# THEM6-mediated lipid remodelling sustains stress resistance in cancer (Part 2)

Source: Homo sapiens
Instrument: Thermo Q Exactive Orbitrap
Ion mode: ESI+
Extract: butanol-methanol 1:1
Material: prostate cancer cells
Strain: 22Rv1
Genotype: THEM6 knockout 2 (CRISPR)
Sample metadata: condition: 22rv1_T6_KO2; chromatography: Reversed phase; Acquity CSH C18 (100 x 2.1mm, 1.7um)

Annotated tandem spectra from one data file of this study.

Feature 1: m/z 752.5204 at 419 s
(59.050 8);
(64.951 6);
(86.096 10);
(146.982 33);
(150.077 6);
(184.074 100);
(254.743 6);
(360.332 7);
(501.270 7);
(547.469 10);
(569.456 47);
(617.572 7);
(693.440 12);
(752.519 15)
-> The ion is C40H76NNaO8P+. (p = 0.98).
Fragment ions: m/z 59.050 C3H7O+; m/z 86.096 C5H12N+; m/z 146.982 C2H5NaO4P+; m/z 547.469 C33H64NaO4+; m/z 752.519 C40H76NNaO8P+ precursor

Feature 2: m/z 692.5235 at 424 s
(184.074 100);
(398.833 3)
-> [M+H]+ of PC 29:0, C37H74NO8P (rule-based lipid annotation).
Fragment ions: m/z 184.074 C5H15NO4P+

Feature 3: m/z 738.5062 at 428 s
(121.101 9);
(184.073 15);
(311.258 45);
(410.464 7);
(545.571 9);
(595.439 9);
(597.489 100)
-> The ion is C41H73NO8P+. (p = 0.99).
Fragment ions: m/z 121.101 C9H13+; m/z 184.073 C5H15NO4P+; m/z 311.258 C19H35O3+; m/z 595.439 C38H59O5+; m/z 597.489 C39H65O4+

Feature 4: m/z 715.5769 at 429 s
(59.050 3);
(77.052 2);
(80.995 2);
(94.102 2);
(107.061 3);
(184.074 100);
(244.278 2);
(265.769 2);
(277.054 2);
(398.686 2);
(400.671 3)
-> Fragments are those of a sphingomyelin. Mass fits SM 35:2;O2, C40H79N2O6P, as [M+H]+.
Fragment ions: m/z 184.074 C5H15NO4P+

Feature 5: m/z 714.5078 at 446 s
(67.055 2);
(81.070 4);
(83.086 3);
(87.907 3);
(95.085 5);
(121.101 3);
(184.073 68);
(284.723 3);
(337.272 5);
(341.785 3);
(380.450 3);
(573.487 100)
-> The ion is C39H73NO8P+. (p = 1.00).
Fragment ions: m/z 95.085 C7H11+; m/z 184.073 C5H15NO4P+; m/z 573.487 C37H65O4+

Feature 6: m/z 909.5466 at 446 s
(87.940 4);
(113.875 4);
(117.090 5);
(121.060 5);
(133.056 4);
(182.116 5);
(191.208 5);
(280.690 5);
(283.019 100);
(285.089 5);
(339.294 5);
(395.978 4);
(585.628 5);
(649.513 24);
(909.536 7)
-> Lipid PI 38:4 (C47H83O13P, [M+Na]+); chains and positions are not fixed. Another ion of the same compound would help confirm this. (p = 0.91).
Fragment ions: m/z 117.090 C6H13O2+; m/z 283.019 C6H13NaO9P+

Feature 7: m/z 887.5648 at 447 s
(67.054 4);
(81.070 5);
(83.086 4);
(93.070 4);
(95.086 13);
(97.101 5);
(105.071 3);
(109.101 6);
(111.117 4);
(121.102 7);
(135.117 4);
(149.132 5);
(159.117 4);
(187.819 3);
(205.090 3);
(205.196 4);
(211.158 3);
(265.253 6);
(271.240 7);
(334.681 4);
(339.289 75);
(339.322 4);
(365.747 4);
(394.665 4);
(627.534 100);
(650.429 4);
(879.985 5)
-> C47H84O13P+; most likely C47H83O13P as [M+H]+. No structure assigned. (p = 0.97).
Fragment ions: m/z 67.054 C5H7+; m/z 81.070 C6H9+; m/z 83.086 C6H11+; m/z 93.070 C7H9+; m/z 95.086 C7H11+; m/z 97.101 C7H13+; m/z 109.101 C8H13+; m/z 121.102 C9H13+; m/z 135.117 C10H15+; m/z 149.132 C11H17+; m/z 159.117 C12H15+; m/z 205.196 C15H25+; m/z 265.253 C18H33O+; m/z 339.289 C21H39O3+; m/z 627.534 C41H71O4+

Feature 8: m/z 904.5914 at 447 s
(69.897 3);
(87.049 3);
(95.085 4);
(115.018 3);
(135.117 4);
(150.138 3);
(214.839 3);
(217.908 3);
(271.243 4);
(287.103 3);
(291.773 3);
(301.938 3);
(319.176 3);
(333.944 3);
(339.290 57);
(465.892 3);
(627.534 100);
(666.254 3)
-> [M+NH4]+ of PI 38:4, C47H83O13P (rule-based lipid annotation).
Fragment ions: m/z 135.117 C10H15+; m/z 339.290 C21H39O3+; m/z 627.534 C41H71O4+
